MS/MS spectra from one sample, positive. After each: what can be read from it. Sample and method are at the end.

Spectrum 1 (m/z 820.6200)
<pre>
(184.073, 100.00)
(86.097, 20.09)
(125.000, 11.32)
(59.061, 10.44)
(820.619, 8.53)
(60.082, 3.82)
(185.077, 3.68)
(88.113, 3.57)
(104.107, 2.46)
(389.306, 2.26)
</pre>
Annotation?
[M+H]+ of PC O-40:6, C48H86NO7P (rule-based lipid annotation). RT = 9.3 min.
Peak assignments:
- 86.097 C5H12N+
- 125.000 C2H6O4P+
- 820.619 C48H87NO7P+ (precursor)

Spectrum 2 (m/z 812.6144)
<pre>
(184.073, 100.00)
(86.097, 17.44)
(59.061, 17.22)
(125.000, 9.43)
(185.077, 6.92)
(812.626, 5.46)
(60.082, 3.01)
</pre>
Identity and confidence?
phosphatidylcholine; PC 38:3; C46H86NO8P; [M+H]+. RT = 9.4 min.
Peak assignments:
- 86.097 C5H12N+
- 125.000 C2H6O4P+
- 812.626 C46H87NO8P+ (precursor)

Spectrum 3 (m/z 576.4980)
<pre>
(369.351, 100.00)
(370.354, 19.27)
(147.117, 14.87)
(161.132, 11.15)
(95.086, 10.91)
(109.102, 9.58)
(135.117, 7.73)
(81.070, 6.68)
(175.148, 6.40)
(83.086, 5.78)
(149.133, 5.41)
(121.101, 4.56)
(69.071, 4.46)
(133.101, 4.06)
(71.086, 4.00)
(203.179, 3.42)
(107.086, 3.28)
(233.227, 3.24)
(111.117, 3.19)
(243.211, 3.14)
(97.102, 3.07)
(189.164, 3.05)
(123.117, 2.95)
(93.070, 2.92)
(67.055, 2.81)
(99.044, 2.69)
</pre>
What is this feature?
Likely formula C36H62O4 ([M+NH4]+, ion C36H66NO4+). RT = 9.4 min.
Candidates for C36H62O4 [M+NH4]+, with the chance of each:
- CC(C)CCCC(C)C1CCC2C3CC=C4CC(OC(=O)OCCCCCCCCO)CCC4(C)C3CCC12C 6%
- CC(C)CCCC(C)C1CCC2C3CC=C4CC(OCCCC(=O)OC(C)(C)CCO)CCC4(C)C3CCC12C 3%
- CCCCOCCOCCC(=O)OC1CCC2(C)C(=CCC3C2CCC2(C)C(C(C)CCCC(C)C)CCC32)C1 (in silico) 3%
- not listed 88%
Peak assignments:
- 69.071 C5H9+
- 71.086 C5H11+
- 81.070 C6H9+
- 83.086 C6H11+
- 95.086 C7H11+
- 109.102 C8H13+
- 121.101 C9H13+
- 133.101 C10H13+
- 135.117 C10H15+
- 147.117 C11H15+
- 149.133 C11H17+
- 161.132 C12H17+
- 175.148 C13H19+
- 369.351 C27H45+

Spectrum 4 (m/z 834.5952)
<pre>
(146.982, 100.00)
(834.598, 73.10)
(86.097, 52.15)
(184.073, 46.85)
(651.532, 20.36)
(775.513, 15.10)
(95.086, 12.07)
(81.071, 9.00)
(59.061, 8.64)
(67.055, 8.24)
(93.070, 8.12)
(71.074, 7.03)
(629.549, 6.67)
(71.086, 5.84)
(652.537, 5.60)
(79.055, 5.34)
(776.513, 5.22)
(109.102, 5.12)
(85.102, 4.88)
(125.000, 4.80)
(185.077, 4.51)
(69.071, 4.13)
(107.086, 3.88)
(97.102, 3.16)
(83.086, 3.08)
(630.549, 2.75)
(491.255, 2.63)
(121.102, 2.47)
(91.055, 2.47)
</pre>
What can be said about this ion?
Ion formula C46H86NNaO8P+; adduct and structure open. RT = 9.5 min.
Peak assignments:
- 67.055 C5H7+
- 69.071 C5H9+
- 71.086 C5H11+
- 79.055 C6H7+
- 81.071 C6H9+
- 85.102 C6H13+
- 86.097 C5H12N+
- 93.070 C7H9+
- 95.086 C7H11+
- 109.102 C8H13+
- 146.982 C2H5NaO4P+
- 834.598 C46H86NNaO8P+ (precursor)

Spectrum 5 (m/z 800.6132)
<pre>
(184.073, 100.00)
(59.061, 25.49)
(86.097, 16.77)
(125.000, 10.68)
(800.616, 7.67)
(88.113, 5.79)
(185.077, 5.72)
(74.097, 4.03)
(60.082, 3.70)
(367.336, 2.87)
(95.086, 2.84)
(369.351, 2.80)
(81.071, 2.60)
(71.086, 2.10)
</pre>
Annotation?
Ion formula C45H87NO8P+; adduct and structure open. RT = 9.6 min.
Peak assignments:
- 74.097 C4H12N+
- 86.097 C5H12N+
- 88.113 C5H14N+
- 125.000 C2H6O4P+
- 800.616 C45H87NO8P+ (precursor)

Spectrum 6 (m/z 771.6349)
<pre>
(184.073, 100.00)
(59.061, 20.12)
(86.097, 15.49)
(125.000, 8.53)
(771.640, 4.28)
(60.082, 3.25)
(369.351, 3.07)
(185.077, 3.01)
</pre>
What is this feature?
sphingomyelin; SM 39:2;O2; C44H87N2O6P; [M+H]+. RT = 9.6 min.
Peak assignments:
- 59.061 C2H7N2+
- 86.097 C5H12N+
- 125.000 C2H6O4P+
- 771.640 C44H88N2O6P+ (precursor)

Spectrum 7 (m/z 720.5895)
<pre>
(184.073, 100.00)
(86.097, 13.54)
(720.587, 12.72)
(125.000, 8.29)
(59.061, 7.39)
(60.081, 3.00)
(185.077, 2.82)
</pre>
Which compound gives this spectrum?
Lipid: PC O-32:0 (C40H82NO7P, [M+H]+). RT = 9.7 min.
Peak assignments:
- 86.097 C5H12N+
- 125.000 C2H6O4P+
- 720.587 C40H83NO7P+ (precursor)

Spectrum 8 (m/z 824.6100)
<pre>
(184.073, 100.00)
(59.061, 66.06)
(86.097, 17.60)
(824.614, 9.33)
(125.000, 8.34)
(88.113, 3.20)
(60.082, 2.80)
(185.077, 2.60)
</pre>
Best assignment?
Ion formula C47H87NO8P+; adduct and structure open. RT = 9.7 min.
Peak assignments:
- 86.097 C5H12N+
- 125.000 C2H6O4P+
- 824.614 C47H87NO8P+ (precursor)

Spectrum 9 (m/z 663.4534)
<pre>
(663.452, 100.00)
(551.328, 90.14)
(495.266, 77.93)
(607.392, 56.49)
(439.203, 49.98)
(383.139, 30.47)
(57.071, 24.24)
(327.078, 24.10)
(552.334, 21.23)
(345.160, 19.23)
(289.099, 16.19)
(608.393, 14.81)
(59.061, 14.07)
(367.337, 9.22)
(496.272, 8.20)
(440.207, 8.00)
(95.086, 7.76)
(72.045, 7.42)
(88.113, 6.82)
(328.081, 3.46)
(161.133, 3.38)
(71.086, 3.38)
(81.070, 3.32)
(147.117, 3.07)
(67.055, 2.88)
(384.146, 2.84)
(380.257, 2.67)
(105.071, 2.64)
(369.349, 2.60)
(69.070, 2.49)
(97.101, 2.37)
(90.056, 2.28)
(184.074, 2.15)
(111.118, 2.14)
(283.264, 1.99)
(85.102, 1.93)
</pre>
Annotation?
[M+H]+ of C42H63O4P. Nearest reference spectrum Tris(2,4-di-tert-butylphenyl)phosphate, c1(C(C)(C)C)cc(C(C)(C)C)ccc1OP(=O)(Oc1ccc(C(C)(C)C)cc1C(C)(C)C)Oc1ccc(C(C)(C)C)cc1C(C)(C)C; the fit is partial, so an isomer is as likely. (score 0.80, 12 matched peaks). RT = 9.7 min.
Peak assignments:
- 327.078 C18H16O4P+
- 383.139 C22H24O4P+
- 439.203 C26H32O4P+
- 495.266 C30H40O4P+
- 551.328 C34H48O4P+
- 607.392 C38H56O4P+ (C4H8 lost)
- 663.452 C42H64O4P+ (precursor)

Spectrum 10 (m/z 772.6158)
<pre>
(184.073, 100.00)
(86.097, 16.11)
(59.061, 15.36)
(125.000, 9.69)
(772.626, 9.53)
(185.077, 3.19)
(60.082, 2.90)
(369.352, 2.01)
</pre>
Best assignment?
Level 3: PC O-36:2 | C44H86NO7P | [M+H]+. RT = 9.8 min.
Peak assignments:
- 86.097 C5H12N+
- 125.000 C2H6O4P+
- 772.626 C44H87NO7P+ (precursor)

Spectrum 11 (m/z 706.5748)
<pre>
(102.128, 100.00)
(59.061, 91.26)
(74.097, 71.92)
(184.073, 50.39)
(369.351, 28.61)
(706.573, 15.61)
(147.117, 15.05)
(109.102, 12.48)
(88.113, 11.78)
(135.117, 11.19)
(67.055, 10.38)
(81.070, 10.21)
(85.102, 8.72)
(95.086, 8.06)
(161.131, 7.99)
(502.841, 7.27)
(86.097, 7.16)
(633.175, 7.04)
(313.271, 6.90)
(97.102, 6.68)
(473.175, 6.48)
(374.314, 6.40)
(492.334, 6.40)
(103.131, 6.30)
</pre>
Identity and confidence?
Level 3: PC O-31:0 | C39H80NO7P | [M+H]+. RT = 9.9 min.
Peak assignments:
- 67.055 C5H7+
- 74.097 C4H12N+
- 81.070 C6H9+
- 85.102 C6H13+
- 86.097 C5H12N+
- 88.113 C5H14N+
- 95.086 C7H11+
- 97.102 C7H13+
- 102.128 C6H16N+
- 109.102 C8H13+
- 135.117 C10H15+
- 147.117 C11H15+
- 369.351 C27H45+
- 706.573 C39H81NO7P+ (precursor)

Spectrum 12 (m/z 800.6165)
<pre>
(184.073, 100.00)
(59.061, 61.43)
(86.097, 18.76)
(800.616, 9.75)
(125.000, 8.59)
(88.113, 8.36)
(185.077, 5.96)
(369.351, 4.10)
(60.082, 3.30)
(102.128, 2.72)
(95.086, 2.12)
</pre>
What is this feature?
Ion formula C45H87NO8P+; adduct and structure open. RT = 10.1 min.
Peak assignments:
- 86.097 C5H12N+
- 88.113 C5H14N+
- 125.000 C2H6O4P+
- 369.351 C27H45+
- 800.616 C45H87NO8P+ (precursor)

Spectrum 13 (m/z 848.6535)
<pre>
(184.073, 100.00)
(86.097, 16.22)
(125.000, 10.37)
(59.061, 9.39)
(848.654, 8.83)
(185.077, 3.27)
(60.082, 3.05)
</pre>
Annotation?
Lipid: PC O-42:6 (C50H90NO7P, [M+H]+). RT = 10.1 min.
Peak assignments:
- 86.097 C5H12N+
- 125.000 C2H6O4P+
- 848.654 C50H91NO7P+ (precursor)

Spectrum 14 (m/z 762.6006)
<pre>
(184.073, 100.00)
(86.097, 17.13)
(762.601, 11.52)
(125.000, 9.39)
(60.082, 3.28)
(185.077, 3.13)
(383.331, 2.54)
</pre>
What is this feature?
[M+H]+ of PC 34:0, C42H84NO8P (rule-based lipid annotation). RT = 10.1 min.
Peak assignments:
- 86.097 C5H12N+
- 125.000 C2H6O4P+
- 762.601 C42H85NO8P+ (precursor)

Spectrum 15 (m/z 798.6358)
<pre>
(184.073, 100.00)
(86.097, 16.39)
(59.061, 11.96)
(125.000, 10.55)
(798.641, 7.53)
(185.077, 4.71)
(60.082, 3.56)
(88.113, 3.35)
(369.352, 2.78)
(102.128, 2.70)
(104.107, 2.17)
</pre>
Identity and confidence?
Lipid: PC O-38:3 (C46H88NO7P, [M+H]+). RT = 10.1 min.
Peak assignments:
- 86.097 C5H12N+
- 125.000 C2H6O4P+
- 798.641 C46H89NO7P+ (precursor)

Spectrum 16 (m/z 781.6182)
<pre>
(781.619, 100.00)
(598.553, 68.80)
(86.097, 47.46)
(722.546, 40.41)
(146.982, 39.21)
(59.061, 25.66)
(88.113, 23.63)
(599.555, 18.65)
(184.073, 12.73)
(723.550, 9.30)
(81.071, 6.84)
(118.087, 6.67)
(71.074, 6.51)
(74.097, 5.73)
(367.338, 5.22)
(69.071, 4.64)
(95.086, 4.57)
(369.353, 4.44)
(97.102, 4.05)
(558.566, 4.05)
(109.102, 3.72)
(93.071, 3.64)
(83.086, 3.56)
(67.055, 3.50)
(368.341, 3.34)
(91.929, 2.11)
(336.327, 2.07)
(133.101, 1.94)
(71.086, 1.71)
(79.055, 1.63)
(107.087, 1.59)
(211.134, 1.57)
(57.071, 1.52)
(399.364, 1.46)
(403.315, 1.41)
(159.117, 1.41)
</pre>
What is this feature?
Ion formula C43H87N2NaO6P+; adduct and structure open. RT = 10.2 min.
Peak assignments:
- 59.061 C2H7N2+
- 67.055 C5H7+
- 69.071 C5H9+
- 74.097 C4H12N+
- 81.071 C6H9+
- 83.086 C6H11+
- 86.097 C5H12N+
- 88.113 C5H14N+
- 93.071 C7H9+
- 95.086 C7H11+
- 97.102 C7H13+
- 109.102 C8H13+
- 118.087 C5H12NO2+
- 146.982 C2H5NaO4P+
- 367.338 C27H43+
- 369.353 C27H45+
- 558.566 C38H72NO+
- 722.546 C40H78NNaO6P+ (C3H9N lost)
- 781.619 C43H87N2NaO6P+ (precursor)

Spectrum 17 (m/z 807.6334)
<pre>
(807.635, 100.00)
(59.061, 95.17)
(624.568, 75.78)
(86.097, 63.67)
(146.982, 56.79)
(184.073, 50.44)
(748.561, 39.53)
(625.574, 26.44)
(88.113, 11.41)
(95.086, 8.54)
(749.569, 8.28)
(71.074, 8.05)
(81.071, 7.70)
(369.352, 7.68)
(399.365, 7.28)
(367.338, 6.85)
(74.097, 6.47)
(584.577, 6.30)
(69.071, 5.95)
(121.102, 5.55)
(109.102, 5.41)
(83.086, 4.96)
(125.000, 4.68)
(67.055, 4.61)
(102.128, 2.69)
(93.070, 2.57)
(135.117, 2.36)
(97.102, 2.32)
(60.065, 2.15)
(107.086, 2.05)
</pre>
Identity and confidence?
[M+Na]+ of SM 40:2;O2, C45H89N2O6P. RT = 10.2 min.
Peak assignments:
- 59.061 C2H7N2+
- 67.055 C5H7+
- 69.071 C5H9+
- 74.097 C4H12N+
- 81.071 C6H9+
- 83.086 C6H11+
- 86.097 C5H12N+
- 88.113 C5H14N+
- 95.086 C7H11+
- 109.102 C8H13+
- 121.102 C9H13+
- 146.982 C2H5NaO4P+
- 367.338 C27H43+
- 399.365 C28H47O+
- 748.561 C42H80NNaO6P+ (C3H9N lost)
- 807.635 C45H89N2NaO6P+ (precursor)

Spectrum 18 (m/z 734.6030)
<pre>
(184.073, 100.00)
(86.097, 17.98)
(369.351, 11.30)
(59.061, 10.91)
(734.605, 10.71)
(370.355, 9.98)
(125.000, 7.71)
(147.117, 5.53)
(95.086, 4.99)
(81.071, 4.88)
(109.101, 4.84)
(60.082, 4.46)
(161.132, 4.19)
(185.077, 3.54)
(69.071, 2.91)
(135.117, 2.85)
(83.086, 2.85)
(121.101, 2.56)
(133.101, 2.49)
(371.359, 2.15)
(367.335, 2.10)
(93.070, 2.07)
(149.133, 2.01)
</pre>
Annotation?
[M+H]+ of PC O-33:0, C41H84NO7P (rule-based lipid annotation). RT = 10.4 min.
Peak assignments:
- 60.082 C3H10N+
- 81.071 C6H9+
- 86.097 C5H12N+
- 95.086 C7H11+
- 109.101 C8H13+
- 125.000 C2H6O4P+
- 147.117 C11H15+
- 161.132 C12H17+
- 369.351 C27H45+
- 734.605 C41H85NO7P+ (precursor)

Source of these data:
Species: Homo sapiens
Extract: chloroform/methanol (2:1)
Material: plasma
Project: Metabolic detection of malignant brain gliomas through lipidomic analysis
